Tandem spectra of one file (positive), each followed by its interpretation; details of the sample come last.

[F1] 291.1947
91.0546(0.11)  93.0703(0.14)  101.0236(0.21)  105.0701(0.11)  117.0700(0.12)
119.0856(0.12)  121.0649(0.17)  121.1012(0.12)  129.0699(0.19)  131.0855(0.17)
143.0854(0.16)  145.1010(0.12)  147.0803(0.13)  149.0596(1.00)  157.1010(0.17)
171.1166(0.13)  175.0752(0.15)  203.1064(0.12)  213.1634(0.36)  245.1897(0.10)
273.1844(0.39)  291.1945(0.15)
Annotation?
Composition C18H27O3+; not identified further. Elutes at 290 s.
Peak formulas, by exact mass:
- m/z 91.0546 C7H7+
- m/z 93.0703 C7H9+
- m/z 101.0236 C4H5O3+
- m/z 105.0701 C8H9+
- m/z 117.0700 C9H9+
- m/z 119.0856 C9H11+
- m/z 121.0649 C8H9O+
- m/z 121.1012 C9H13+
- m/z 129.0699 C10H9+
- m/z 131.0855 C10H11+
- m/z 143.0854 C11H11+
- m/z 145.1010 C11H13+
- m/z 147.0803 C10H11O+
- m/z 149.0596 C9H9O2+
- m/z 157.1010 C12H13+
- m/z 171.1166 C13H15+
- m/z 175.0752 C11H11O2+
- m/z 203.1064 C13H15O2+
- m/z 213.1634 C16H21+
- m/z 245.1897 C17H25O+
- m/z 273.1844 C18H25O2+
- m/z 291.1945 C18H27O3+ (precursor)

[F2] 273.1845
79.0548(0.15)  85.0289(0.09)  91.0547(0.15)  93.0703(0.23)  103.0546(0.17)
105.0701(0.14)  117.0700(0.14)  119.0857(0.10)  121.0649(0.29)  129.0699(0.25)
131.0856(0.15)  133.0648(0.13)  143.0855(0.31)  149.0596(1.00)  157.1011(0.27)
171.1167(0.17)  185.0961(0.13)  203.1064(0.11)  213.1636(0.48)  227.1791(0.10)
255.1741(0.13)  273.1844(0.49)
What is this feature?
Composition C18H25O2+; not identified further. Elutes at 291 s.
Peak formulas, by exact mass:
- m/z 79.0548 C6H7+
- m/z 85.0289 C4H5O2+
- m/z 91.0547 C7H7+
- m/z 93.0703 C7H9+
- m/z 103.0546 C8H7+
- m/z 105.0701 C8H9+
- m/z 117.0700 C9H9+
- m/z 119.0857 C9H11+
- m/z 121.0649 C8H9O+
- m/z 129.0699 C10H9+
- m/z 131.0856 C10H11+
- m/z 133.0648 C9H9O+
- m/z 143.0855 C11H11+
- m/z 149.0596 C9H9O2+
- m/z 157.1011 C12H13+
- m/z 171.1167 C13H15+
- m/z 185.0961 C13H13O+
- m/z 203.1064 C13H15O2+
- m/z 213.1636 C16H21+
- m/z 227.1791 C17H23+
- m/z 255.1741 C18H23O+
- m/z 273.1844 C18H25O2+ (precursor)

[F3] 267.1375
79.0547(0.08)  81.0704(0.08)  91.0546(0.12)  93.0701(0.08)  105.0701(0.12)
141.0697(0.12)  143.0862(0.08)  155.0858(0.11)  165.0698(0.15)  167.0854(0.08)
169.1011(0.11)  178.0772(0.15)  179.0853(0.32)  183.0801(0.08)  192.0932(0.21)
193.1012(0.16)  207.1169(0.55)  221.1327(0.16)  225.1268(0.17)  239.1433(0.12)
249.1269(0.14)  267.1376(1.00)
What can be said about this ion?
Composition C18H19O2+; not identified further. Elutes at 291 s.
Peak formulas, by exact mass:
- m/z 79.0547 C6H7+
- m/z 81.0704 C6H9+
- m/z 91.0546 C7H7+
- m/z 93.0701 C7H9+
- m/z 105.0701 C8H9+
- m/z 141.0697 C11H9+
- m/z 143.0862 C11H11+
- m/z 155.0858 C12H11+
- m/z 165.0698 C13H9+
- m/z 167.0854 C13H11+
- m/z 169.1011 C13H13+
- m/z 178.0772 C14H10+•
- m/z 179.0853 C14H11+
- m/z 183.0801 C13H11O+
- m/z 192.0932 C15H12+•
- m/z 193.1012 C15H13+
- m/z 207.1169 C16H15+
- m/z 221.1327 C17H17+
- m/z 225.1268 C16H17O+
- m/z 239.1433 C17H19O+
- m/z 249.1269 C18H17O+
- m/z 267.1376 C18H19O2+ (precursor)

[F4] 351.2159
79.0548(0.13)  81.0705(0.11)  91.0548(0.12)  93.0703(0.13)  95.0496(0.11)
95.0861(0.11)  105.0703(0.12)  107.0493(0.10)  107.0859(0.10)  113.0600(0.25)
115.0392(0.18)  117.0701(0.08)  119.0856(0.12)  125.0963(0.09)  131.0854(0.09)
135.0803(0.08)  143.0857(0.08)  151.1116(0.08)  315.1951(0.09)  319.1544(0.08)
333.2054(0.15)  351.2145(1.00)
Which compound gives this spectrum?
No annotation. Elutes at 291 s.

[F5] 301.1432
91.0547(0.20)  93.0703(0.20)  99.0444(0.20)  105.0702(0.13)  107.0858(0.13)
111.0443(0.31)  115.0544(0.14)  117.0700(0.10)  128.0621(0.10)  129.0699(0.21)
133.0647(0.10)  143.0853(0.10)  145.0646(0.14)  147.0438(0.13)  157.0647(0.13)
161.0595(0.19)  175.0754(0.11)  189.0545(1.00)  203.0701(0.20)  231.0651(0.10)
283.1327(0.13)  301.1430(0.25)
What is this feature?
Composition C18H21O4+; not identified further. Elutes at 293 s.
Peak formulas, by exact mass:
- m/z 91.0547 C7H7+
- m/z 93.0703 C7H9+
- m/z 99.0444 C5H7O2+
- m/z 105.0702 C8H9+
- m/z 107.0858 C8H11+
- m/z 111.0443 C6H7O2+
- m/z 115.0544 C9H7+
- m/z 117.0700 C9H9+
- m/z 129.0699 C10H9+
- m/z 133.0647 C9H9O+
- m/z 143.0853 C11H11+
- m/z 145.0646 C10H9O+
- m/z 147.0438 C9H7O2+
- m/z 157.0647 C11H9O+
- m/z 161.0595 C10H9O2+
- m/z 175.0754 C11H11O2+
- m/z 189.0545 C11H9O3+
- m/z 203.0701 C12H11O3+
- m/z 231.0651 C13H11O4+
- m/z 283.1327 C18H19O3+
- m/z 301.1430 C18H21O4+ (precursor)

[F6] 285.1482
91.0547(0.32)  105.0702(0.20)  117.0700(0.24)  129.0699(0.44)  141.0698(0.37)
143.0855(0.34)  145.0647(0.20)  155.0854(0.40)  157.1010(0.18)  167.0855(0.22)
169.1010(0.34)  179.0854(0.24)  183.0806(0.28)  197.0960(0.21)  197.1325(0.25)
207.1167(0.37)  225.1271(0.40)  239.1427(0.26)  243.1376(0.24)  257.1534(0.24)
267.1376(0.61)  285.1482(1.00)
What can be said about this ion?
Composition C18H21O3+; not identified further. Elutes at 294 s.
Peak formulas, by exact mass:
- m/z 91.0547 C7H7+
- m/z 105.0702 C8H9+
- m/z 117.0700 C9H9+
- m/z 129.0699 C10H9+
- m/z 141.0698 C11H9+
- m/z 143.0855 C11H11+
- m/z 145.0647 C10H9O+
- m/z 155.0854 C12H11+
- m/z 157.1010 C12H13+
- m/z 167.0855 C13H11+
- m/z 169.1010 C13H13+
- m/z 179.0854 C14H11+
- m/z 183.0806 C13H11O+
- m/z 197.0960 C14H13O+
- m/z 197.1325 C15H17+
- m/z 207.1167 C16H15+
- m/z 225.1271 C16H17O+
- m/z 239.1427 C17H19O+
- m/z 243.1376 C16H19O2+
- m/z 257.1534 C17H21O2+
- m/z 267.1376 C18H19O2+
- m/z 285.1482 C18H21O3+ (precursor)

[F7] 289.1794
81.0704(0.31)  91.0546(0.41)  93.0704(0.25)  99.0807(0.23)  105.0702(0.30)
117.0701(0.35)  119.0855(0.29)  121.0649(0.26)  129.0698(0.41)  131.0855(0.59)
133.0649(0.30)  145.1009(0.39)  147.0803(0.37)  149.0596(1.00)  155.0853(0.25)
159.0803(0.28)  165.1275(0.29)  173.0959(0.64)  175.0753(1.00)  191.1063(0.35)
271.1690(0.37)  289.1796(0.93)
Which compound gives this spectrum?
Composition C18H25O3+; not identified further. Elutes at 295 s.
Peak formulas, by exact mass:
- m/z 81.0704 C6H9+
- m/z 91.0546 C7H7+
- m/z 93.0704 C7H9+
- m/z 99.0807 C6H11O+
- m/z 105.0702 C8H9+
- m/z 117.0701 C9H9+
- m/z 119.0855 C9H11+
- m/z 121.0649 C8H9O+
- m/z 129.0698 C10H9+
- m/z 131.0855 C10H11+
- m/z 133.0649 C9H9O+
- m/z 145.1009 C11H13+
- m/z 147.0803 C10H11O+
- m/z 149.0596 C9H9O2+
- m/z 155.0853 C12H11+
- m/z 159.0803 C11H11O+
- m/z 165.1275 C11H17O+
- m/z 173.0959 C12H13O+
- m/z 175.0753 C11H11O2+
- m/z 191.1063 C12H15O2+
- m/z 271.1690 C18H23O2+
- m/z 289.1796 C18H25O3+ (precursor)

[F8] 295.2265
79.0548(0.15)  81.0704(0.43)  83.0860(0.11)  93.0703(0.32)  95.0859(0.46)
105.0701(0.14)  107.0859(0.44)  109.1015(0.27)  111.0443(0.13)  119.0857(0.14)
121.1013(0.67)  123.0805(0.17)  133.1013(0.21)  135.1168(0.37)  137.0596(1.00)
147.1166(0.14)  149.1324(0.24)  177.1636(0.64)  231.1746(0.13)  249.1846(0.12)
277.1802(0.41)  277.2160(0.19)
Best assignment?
C18H31O3+; most likely C18H30O3 as [M+H]+. No structure assigned. Elutes at 295 s.
Peak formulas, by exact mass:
- m/z 79.0548 C6H7+
- m/z 81.0704 C6H9+
- m/z 83.0860 C6H11+
- m/z 93.0703 C7H9+
- m/z 95.0859 C7H11+
- m/z 105.0701 C8H9+
- m/z 107.0859 C8H11+
- m/z 109.1015 C8H13+
- m/z 111.0443 C6H7O2+
- m/z 119.0857 C9H11+
- m/z 121.1013 C9H13+
- m/z 123.0805 C8H11O+
- m/z 133.1013 C10H13+
- m/z 135.1168 C10H15+
- m/z 137.0596 C8H9O2+
- m/z 147.1166 C11H15+
- m/z 149.1324 C11H17+
- m/z 177.1636 C13H21+
- m/z 231.1746 C16H23O+
- m/z 249.1846 C16H25O2+
- m/z 277.2160 C18H29O2+

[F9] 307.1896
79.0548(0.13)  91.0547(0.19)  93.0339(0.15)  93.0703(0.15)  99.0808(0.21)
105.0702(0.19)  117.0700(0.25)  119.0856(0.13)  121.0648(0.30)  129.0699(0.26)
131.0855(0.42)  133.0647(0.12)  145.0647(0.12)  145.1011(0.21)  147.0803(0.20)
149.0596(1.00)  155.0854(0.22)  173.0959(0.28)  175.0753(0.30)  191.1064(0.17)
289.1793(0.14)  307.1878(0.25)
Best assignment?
Composition C18H27O4+; not identified further. Elutes at 295 s.
Peak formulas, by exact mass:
- m/z 79.0548 C6H7+
- m/z 91.0547 C7H7+
- m/z 93.0339 C6H5O+
- m/z 93.0703 C7H9+
- m/z 99.0808 C6H11O+
- m/z 105.0702 C8H9+
- m/z 117.0700 C9H9+
- m/z 119.0856 C9H11+
- m/z 121.0648 C8H9O+
- m/z 129.0699 C10H9+
- m/z 131.0855 C10H11+
- m/z 133.0647 C9H9O+
- m/z 145.0647 C10H9O+
- m/z 145.1011 C11H13+
- m/z 147.0803 C10H11O+
- m/z 149.0596 C9H9O2+
- m/z 155.0854 C12H11+
- m/z 173.0959 C12H13O+
- m/z 175.0753 C11H11O2+
- m/z 191.1064 C12H15O2+
- m/z 289.1793 C18H25O3+
- m/z 307.1878 C18H27O4+ (precursor)

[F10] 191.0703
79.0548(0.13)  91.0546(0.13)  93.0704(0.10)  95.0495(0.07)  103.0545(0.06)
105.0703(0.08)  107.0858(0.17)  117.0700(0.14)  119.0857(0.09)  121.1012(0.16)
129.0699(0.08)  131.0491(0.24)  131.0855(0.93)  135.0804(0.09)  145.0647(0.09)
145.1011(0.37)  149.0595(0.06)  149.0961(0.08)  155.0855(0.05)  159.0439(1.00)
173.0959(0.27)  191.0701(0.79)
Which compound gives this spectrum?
Composition C11H11O3+; not identified further. Elutes at 296 s.
Peak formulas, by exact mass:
- m/z 79.0548 C6H7+
- m/z 91.0546 C7H7+
- m/z 93.0704 C7H9+
- m/z 95.0495 C6H7O+
- m/z 103.0545 C8H7+
- m/z 105.0703 C8H9+
- m/z 107.0858 C8H11+
- m/z 117.0700 C9H9+
- m/z 119.0857 C9H11+
- m/z 129.0699 C10H9+
- m/z 131.0491 C9H7O+
- m/z 135.0804 C9H11O+
- m/z 145.0647 C10H9O+
- m/z 149.0595 C9H9O2+
- m/z 159.0439 C10H7O2+
- m/z 191.0701 C11H11O3+ (precursor)

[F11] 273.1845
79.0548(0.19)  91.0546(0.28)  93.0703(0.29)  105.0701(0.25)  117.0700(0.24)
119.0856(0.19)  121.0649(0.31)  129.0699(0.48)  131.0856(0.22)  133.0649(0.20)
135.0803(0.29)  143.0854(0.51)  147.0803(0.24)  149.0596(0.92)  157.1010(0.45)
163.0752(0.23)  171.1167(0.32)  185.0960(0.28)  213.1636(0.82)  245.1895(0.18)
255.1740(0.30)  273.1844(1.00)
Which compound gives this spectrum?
Composition C18H25O2+; not identified further. Elutes at 296 s.
Peak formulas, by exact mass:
- m/z 79.0548 C6H7+
- m/z 91.0546 C7H7+
- m/z 93.0703 C7H9+
- m/z 105.0701 C8H9+
- m/z 117.0700 C9H9+
- m/z 119.0856 C9H11+
- m/z 121.0649 C8H9O+
- m/z 129.0699 C10H9+
- m/z 131.0856 C10H11+
- m/z 133.0649 C9H9O+
- m/z 135.0803 C9H11O+
- m/z 143.0854 C11H11+
- m/z 147.0803 C10H11O+
- m/z 149.0596 C9H9O2+
- m/z 157.1010 C12H13+
- m/z 163.0752 C10H11O2+
- m/z 171.1167 C13H15+
- m/z 185.0960 C13H13O+
- m/z 213.1636 C16H21+
- m/z 245.1895 C17H25O+
- m/z 255.1740 C18H23O+
- m/z 273.1844 C18H25O2+ (precursor)

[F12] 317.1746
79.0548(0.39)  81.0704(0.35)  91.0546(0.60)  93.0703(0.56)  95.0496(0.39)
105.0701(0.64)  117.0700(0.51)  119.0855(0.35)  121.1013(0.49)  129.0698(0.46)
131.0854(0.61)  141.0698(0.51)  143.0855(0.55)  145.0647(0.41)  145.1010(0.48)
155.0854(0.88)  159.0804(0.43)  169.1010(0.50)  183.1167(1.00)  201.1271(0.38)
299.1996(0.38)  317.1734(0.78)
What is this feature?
Composition C19H25O4+; not identified further. Elutes at 297 s.
Peak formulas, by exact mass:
- m/z 79.0548 C6H7+
- m/z 81.0704 C6H9+
- m/z 91.0546 C7H7+
- m/z 93.0703 C7H9+
- m/z 95.0496 C6H7O+
- m/z 105.0701 C8H9+
- m/z 117.0700 C9H9+
- m/z 119.0855 C9H11+
- m/z 121.1013 C9H13+
- m/z 129.0698 C10H9+
- m/z 131.0854 C10H11+
- m/z 141.0698 C11H9+
- m/z 143.0855 C11H11+
- m/z 145.0647 C10H9O+
- m/z 145.1010 C11H13+
- m/z 155.0854 C12H11+
- m/z 159.0804 C11H11O+
- m/z 169.1010 C13H13+
- m/z 183.1167 C14H15+
- m/z 201.1271 C14H17O+
- m/z 317.1734 C19H25O4+ (precursor)

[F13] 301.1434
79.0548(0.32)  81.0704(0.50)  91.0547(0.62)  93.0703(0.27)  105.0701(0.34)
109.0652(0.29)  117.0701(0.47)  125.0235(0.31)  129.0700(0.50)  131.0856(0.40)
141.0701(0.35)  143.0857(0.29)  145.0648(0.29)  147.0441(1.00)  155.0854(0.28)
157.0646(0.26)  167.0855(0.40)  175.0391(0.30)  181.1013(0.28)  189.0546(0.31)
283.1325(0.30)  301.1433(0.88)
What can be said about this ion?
Composition C18H21O4+; not identified further. Elutes at 299 s.
Peak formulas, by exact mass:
- m/z 79.0548 C6H7+
- m/z 81.0704 C6H9+
- m/z 91.0547 C7H7+
- m/z 93.0703 C7H9+
- m/z 105.0701 C8H9+
- m/z 109.0652 C7H9O+
- m/z 117.0701 C9H9+
- m/z 125.0235 C6H5O3+
- m/z 129.0700 C10H9+
- m/z 131.0856 C10H11+
- m/z 141.0701 C11H9+
- m/z 143.0857 C11H11+
- m/z 145.0648 C10H9O+
- m/z 147.0441 C9H7O2+
- m/z 155.0854 C12H11+
- m/z 157.0646 C11H9O+
- m/z 167.0855 C13H11+
- m/z 175.0391 C10H7O3+
- m/z 181.1013 C14H13+
- m/z 189.0546 C11H9O3+
- m/z 283.1325 C18H19O3+
- m/z 301.1433 C18H21O4+ (precursor)

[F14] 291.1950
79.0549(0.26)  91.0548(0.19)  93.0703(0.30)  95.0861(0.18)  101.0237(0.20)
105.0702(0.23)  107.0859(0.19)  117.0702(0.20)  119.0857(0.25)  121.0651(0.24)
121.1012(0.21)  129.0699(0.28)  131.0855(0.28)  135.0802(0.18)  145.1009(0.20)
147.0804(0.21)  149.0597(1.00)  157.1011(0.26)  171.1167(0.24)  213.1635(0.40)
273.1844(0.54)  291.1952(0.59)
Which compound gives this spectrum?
Composition C18H27O3+; not identified further. Elutes at 300 s.
Peak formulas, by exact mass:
- m/z 79.0549 C6H7+
- m/z 91.0548 C7H7+
- m/z 93.0703 C7H9+
- m/z 95.0861 C7H11+
- m/z 101.0237 C4H5O3+
- m/z 105.0702 C8H9+
- m/z 107.0859 C8H11+
- m/z 117.0702 C9H9+
- m/z 119.0857 C9H11+
- m/z 121.0651 C8H9O+
- m/z 121.1012 C9H13+
- m/z 129.0699 C10H9+
- m/z 131.0855 C10H11+
- m/z 135.0802 C9H11O+
- m/z 145.1009 C11H13+
- m/z 147.0804 C10H11O+
- m/z 149.0597 C9H9O2+
- m/z 157.1011 C12H13+
- m/z 171.1167 C13H15+
- m/z 213.1635 C16H21+
- m/z 273.1844 C18H25O2+
- m/z 291.1952 C18H27O3+ (precursor)

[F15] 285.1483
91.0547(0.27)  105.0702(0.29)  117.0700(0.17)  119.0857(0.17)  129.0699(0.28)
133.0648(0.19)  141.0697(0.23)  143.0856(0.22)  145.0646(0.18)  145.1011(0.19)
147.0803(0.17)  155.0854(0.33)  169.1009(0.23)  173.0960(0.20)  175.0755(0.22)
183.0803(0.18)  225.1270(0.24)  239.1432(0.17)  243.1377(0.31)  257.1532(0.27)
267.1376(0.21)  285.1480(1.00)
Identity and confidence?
Composition C18H21O3+; not identified further. Elutes at 300 s.
Peak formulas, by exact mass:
- m/z 91.0547 C7H7+
- m/z 105.0702 C8H9+
- m/z 117.0700 C9H9+
- m/z 119.0857 C9H11+
- m/z 129.0699 C10H9+
- m/z 133.0648 C9H9O+
- m/z 141.0697 C11H9+
- m/z 143.0856 C11H11+
- m/z 145.0646 C10H9O+
- m/z 145.1011 C11H13+
- m/z 147.0803 C10H11O+
- m/z 155.0854 C12H11+
- m/z 169.1009 C13H13+
- m/z 173.0960 C12H13O+
- m/z 175.0755 C11H11O2+
- m/z 183.0803 C13H11O+
- m/z 225.1270 C16H17O+
- m/z 239.1432 C17H19O+
- m/z 243.1377 C16H19O2+
- m/z 257.1532 C17H21O2+
- m/z 267.1376 C18H19O2+
- m/z 285.1480 C18H21O3+ (precursor)

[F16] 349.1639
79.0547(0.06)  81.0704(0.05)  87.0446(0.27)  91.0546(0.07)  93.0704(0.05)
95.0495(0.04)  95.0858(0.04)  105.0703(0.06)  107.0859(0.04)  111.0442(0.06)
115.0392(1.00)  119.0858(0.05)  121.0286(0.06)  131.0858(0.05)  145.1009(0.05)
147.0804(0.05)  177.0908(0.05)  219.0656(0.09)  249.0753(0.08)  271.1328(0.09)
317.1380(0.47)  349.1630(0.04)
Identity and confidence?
Composition C19H25O6+; not identified further. Elutes at 302 s.
Peak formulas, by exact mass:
- m/z 79.0547 C6H7+
- m/z 81.0704 C6H9+
- m/z 87.0446 C4H7O2+
- m/z 91.0546 C7H7+
- m/z 93.0704 C7H9+
- m/z 95.0495 C6H7O+
- m/z 95.0858 C7H11+
- m/z 105.0703 C8H9+
- m/z 107.0859 C8H11+
- m/z 111.0442 C6H7O2+
- m/z 115.0392 C5H7O3+
- m/z 119.0858 C9H11+
- m/z 121.0286 C7H5O2+
- m/z 131.0858 C10H11+
- m/z 145.1009 C11H13+
- m/z 147.0804 C10H11O+
- m/z 177.0908 C11H13O2+
- m/z 219.0656 C12H11O4+
- m/z 249.0753 C13H13O5+
- m/z 271.1328 C17H19O3+
- m/z 317.1380 C18H21O5+
- m/z 349.1630 C19H25O6+ (precursor)

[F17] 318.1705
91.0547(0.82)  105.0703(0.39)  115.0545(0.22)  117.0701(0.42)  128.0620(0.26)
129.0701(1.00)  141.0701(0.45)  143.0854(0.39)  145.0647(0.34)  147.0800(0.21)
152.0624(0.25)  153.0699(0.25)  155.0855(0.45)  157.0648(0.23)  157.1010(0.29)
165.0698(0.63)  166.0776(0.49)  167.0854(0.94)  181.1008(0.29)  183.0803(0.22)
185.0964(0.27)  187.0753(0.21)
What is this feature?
C18H24NO4+; most likely C18H20O4 as [M+NH4]+. No structure assigned. Elutes at 303 s.
Peak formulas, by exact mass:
- m/z 91.0547 C7H7+
- m/z 105.0703 C8H9+
- m/z 115.0545 C9H7+
- m/z 117.0701 C9H9+
- m/z 128.0620 C10H8+•
- m/z 129.0701 C10H9+
- m/z 141.0701 C11H9+
- m/z 143.0854 C11H11+
- m/z 145.0647 C10H9O+
- m/z 147.0800 C10H11O+
- m/z 152.0624 C12H8+•
- m/z 153.0699 C12H9+
- m/z 155.0855 C12H11+
- m/z 157.0648 C11H9O+
- m/z 157.1010 C12H13+
- m/z 165.0698 C13H9+
- m/z 166.0776 C13H10+•
- m/z 167.0854 C13H11+
- m/z 181.1008 C14H13+
- m/z 183.0803 C13H11O+
- m/z 185.0964 C13H13O+
- m/z 187.0753 C12H11O2+
Ranked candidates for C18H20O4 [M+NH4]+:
- 0.10 1,3-Diacetoxy-4,6,12-tetradecatriene-8,10-diyne, CC=CC#CC#CC=CC=CC(CCOC(C)=O)OC(C)=O
- 0.04 CC(=O)OC1CCCC(C=CC=CC#CC#CC2OC2C)O1 (in silico)
- 0.86 other

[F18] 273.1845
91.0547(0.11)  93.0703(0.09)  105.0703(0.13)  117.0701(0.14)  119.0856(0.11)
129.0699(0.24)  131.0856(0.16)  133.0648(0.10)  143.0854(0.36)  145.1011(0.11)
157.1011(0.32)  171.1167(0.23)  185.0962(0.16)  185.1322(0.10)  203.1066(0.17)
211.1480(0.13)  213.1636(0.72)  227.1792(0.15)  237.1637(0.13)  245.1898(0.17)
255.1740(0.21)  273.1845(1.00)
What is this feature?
Composition C18H25O2+; not identified further. Elutes at 303 s.
Peak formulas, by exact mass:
- m/z 91.0547 C7H7+
- m/z 93.0703 C7H9+
- m/z 105.0703 C8H9+
- m/z 117.0701 C9H9+
- m/z 119.0856 C9H11+
- m/z 129.0699 C10H9+
- m/z 131.0856 C10H11+
- m/z 133.0648 C9H9O+
- m/z 143.0854 C11H11+
- m/z 145.1011 C11H13+
- m/z 157.1011 C12H13+
- m/z 171.1167 C13H15+
- m/z 185.0962 C13H13O+
- m/z 185.1322 C14H17+
- m/z 203.1066 C13H15O2+
- m/z 211.1480 C16H19+
- m/z 213.1636 C16H21+
- m/z 227.1792 C17H23+
- m/z 237.1637 C18H21+
- m/z 245.1898 C17H25O+
- m/z 255.1740 C18H23O+
- m/z 273.1845 C18H25O2+ (precursor)

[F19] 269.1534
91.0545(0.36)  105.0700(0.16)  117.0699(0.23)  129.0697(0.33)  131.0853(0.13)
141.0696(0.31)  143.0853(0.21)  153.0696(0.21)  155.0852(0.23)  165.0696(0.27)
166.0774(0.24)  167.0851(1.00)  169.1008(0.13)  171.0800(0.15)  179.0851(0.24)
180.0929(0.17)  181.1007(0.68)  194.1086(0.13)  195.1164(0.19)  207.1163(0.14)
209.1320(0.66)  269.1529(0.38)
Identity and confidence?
Composition C18H21O2+; not identified further. Elutes at 303 s.
Peak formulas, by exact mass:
- m/z 91.0545 C7H7+
- m/z 105.0700 C8H9+
- m/z 117.0699 C9H9+
- m/z 129.0697 C10H9+
- m/z 131.0853 C10H11+
- m/z 141.0696 C11H9+
- m/z 143.0853 C11H11+
- m/z 153.0696 C12H9+
- m/z 155.0852 C12H11+
- m/z 165.0696 C13H9+
- m/z 166.0774 C13H10+•
- m/z 167.0851 C13H11+
- m/z 169.1008 C13H13+
- m/z 171.0800 C12H11O+
- m/z 179.0851 C14H11+
- m/z 180.0929 C14H12+•
- m/z 181.1007 C14H13+
- m/z 194.1086 C15H14+•
- m/z 195.1164 C15H15+
- m/z 207.1163 C16H15+
- m/z 209.1320 C16H17+
- m/z 269.1529 C18H21O2+ (precursor)

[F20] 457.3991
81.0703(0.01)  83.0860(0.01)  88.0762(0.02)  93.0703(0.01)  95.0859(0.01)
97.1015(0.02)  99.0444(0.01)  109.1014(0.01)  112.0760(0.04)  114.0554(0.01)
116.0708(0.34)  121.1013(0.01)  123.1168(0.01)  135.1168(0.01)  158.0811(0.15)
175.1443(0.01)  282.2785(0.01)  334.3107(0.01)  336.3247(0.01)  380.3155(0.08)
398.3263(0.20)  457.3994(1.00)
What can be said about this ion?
Composition C26H53N2O4+; not identified further. Elutes at 304 s.
Peak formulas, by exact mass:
- m/z 88.0762 C4H10NO+
- m/z 97.1015 C7H13+
- m/z 112.0760 C6H10NO+
- m/z 116.0708 C5H10NO2+
- m/z 158.0811 C7H12NO3+
- m/z 282.2785 C18H36NO+
- m/z 380.3155 C23H42NO3+
- m/z 398.3263 C23H44NO4+
- m/z 457.3994 C26H53N2O4+ (precursor)

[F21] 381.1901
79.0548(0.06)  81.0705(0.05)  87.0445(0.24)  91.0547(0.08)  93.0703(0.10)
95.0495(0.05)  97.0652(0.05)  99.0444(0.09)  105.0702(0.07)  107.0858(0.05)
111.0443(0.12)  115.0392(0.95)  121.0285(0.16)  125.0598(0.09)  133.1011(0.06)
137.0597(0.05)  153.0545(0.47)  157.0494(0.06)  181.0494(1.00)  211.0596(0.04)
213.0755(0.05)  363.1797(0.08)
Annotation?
C20H29O7+; most likely C20H28O7 as [M+H]+. No structure assigned. Elutes at 304 s.
Peak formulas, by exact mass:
- m/z 79.0548 C6H7+
- m/z 81.0705 C6H9+
- m/z 87.0445 C4H7O2+
- m/z 91.0547 C7H7+
- m/z 93.0703 C7H9+
- m/z 95.0495 C6H7O+
- m/z 97.0652 C6H9O+
- m/z 99.0444 C5H7O2+
- m/z 105.0702 C8H9+
- m/z 107.0858 C8H11+
- m/z 111.0443 C6H7O2+
- m/z 115.0392 C5H7O3+
- m/z 121.0285 C7H5O2+
- m/z 125.0598 C7H9O2+
- m/z 133.1011 C10H13+
- m/z 137.0597 C8H9O2+
- m/z 153.0545 C8H9O3+
- m/z 157.0494 C7H9O4+
- m/z 181.0494 C9H9O4+
- m/z 211.0596 C10H11O5+
- m/z 213.0755 C10H13O5+
- m/z 363.1797 C20H27O6+

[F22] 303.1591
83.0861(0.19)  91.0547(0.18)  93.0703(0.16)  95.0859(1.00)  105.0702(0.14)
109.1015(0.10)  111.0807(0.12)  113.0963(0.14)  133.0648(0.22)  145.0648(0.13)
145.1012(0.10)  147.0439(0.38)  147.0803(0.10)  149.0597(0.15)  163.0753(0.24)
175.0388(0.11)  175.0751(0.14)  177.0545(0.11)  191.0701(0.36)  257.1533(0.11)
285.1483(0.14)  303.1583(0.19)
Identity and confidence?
Composition C18H23O4+; not identified further. Elutes at 305 s.
Peak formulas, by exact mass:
- m/z 83.0861 C6H11+
- m/z 91.0547 C7H7+
- m/z 93.0703 C7H9+
- m/z 95.0859 C7H11+
- m/z 105.0702 C8H9+
- m/z 109.1015 C8H13+
- m/z 111.0807 C7H11O+
- m/z 113.0963 C7H13O+
- m/z 133.0648 C9H9O+
- m/z 145.0648 C10H9O+
- m/z 145.1012 C11H13+
- m/z 147.0439 C9H7O2+
- m/z 147.0803 C10H11O+
- m/z 149.0597 C9H9O2+
- m/z 163.0753 C10H11O2+
- m/z 175.0388 C10H7O3+
- m/z 175.0751 C11H11O2+
- m/z 177.0545 C10H9O3+
- m/z 191.0701 C11H11O3+
- m/z 257.1533 C17H21O2+
- m/z 285.1483 C18H21O3+
- m/z 303.1583 C18H23O4+ (precursor)

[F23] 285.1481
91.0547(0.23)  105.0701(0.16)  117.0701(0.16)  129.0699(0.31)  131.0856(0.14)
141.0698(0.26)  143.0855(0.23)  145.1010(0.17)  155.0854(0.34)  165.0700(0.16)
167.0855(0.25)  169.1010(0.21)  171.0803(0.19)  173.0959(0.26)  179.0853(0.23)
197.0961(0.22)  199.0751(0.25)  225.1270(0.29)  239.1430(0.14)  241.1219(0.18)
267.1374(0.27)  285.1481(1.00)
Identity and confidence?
Composition C18H21O3+; not identified further. Elutes at 306 s.
Peak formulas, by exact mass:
- m/z 91.0547 C7H7+
- m/z 105.0701 C8H9+
- m/z 117.0701 C9H9+
- m/z 129.0699 C10H9+
- m/z 131.0856 C10H11+
- m/z 141.0698 C11H9+
- m/z 143.0855 C11H11+
- m/z 145.1010 C11H13+
- m/z 155.0854 C12H11+
- m/z 165.0700 C13H9+
- m/z 167.0855 C13H11+
- m/z 169.1010 C13H13+
- m/z 171.0803 C12H11O+
- m/z 173.0959 C12H13O+
- m/z 179.0853 C14H11+
- m/z 197.0961 C14H13O+
- m/z 199.0751 C13H11O2+
- m/z 225.1270 C16H17O+
- m/z 239.1430 C17H19O+
- m/z 241.1219 C16H17O2+
- m/z 267.1374 C18H19O2+
- m/z 285.1481 C18H21O3+ (precursor)

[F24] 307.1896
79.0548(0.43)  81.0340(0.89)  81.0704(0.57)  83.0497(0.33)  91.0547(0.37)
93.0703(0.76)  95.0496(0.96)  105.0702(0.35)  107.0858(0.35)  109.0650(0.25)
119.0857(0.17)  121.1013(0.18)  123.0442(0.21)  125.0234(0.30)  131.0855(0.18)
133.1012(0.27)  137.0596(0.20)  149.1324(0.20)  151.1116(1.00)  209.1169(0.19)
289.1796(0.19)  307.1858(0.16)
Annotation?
Composition C18H27O4+; not identified further. This ion alone may not settle the call. Elutes at 307 s.
Peak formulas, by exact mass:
- m/z 79.0548 C6H7+
- m/z 81.0340 C5H5O+
- m/z 81.0704 C6H9+
- m/z 83.0497 C5H7O+
- m/z 91.0547 C7H7+
- m/z 93.0703 C7H9+
- m/z 95.0496 C6H7O+
- m/z 105.0702 C8H9+
- m/z 107.0858 C8H11+
- m/z 109.0650 C7H9O+
- m/z 119.0857 C9H11+
- m/z 121.1013 C9H13+
- m/z 123.0442 C7H7O2+
- m/z 125.0234 C6H5O3+
- m/z 131.0855 C10H11+
- m/z 133.1012 C10H13+
- m/z 137.0596 C8H9O2+
- m/z 149.1324 C11H17+
- m/z 151.1116 C10H15O+
- m/z 209.1169 C12H17O3+
- m/z 289.1796 C18H25O3+

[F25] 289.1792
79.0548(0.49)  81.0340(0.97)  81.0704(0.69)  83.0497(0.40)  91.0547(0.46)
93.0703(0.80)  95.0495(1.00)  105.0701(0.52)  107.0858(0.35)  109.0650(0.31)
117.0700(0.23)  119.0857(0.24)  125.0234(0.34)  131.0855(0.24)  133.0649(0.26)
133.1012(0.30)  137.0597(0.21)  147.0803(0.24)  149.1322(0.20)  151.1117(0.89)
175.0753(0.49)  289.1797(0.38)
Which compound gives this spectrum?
Composition C18H25O3+; not identified further. Elutes at 307 s.
Peak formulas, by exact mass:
- m/z 79.0548 C6H7+
- m/z 81.0340 C5H5O+
- m/z 81.0704 C6H9+
- m/z 83.0497 C5H7O+
- m/z 91.0547 C7H7+
- m/z 93.0703 C7H9+
- m/z 95.0495 C6H7O+
- m/z 105.0701 C8H9+
- m/z 107.0858 C8H11+
- m/z 109.0650 C7H9O+
- m/z 117.0700 C9H9+
- m/z 119.0857 C9H11+
- m/z 125.0234 C6H5O3+
- m/z 131.0855 C10H11+
- m/z 133.0649 C9H9O+
- m/z 133.1012 C10H13+
- m/z 137.0597 C8H9O2+
- m/z 147.0803 C10H11O+
- m/z 149.1322 C11H17+
- m/z 151.1117 C10H15O+
- m/z 175.0753 C11H11O2+
- m/z 289.1797 C18H25O3+ (precursor)

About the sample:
Organism: Stachytarpheta cayennensis
MS platform: Q Exactive
Material: plant
Latitude and longitude as deposited: 21.64 N, 158.07 W
Extract: methanol-water (4:1)
Method: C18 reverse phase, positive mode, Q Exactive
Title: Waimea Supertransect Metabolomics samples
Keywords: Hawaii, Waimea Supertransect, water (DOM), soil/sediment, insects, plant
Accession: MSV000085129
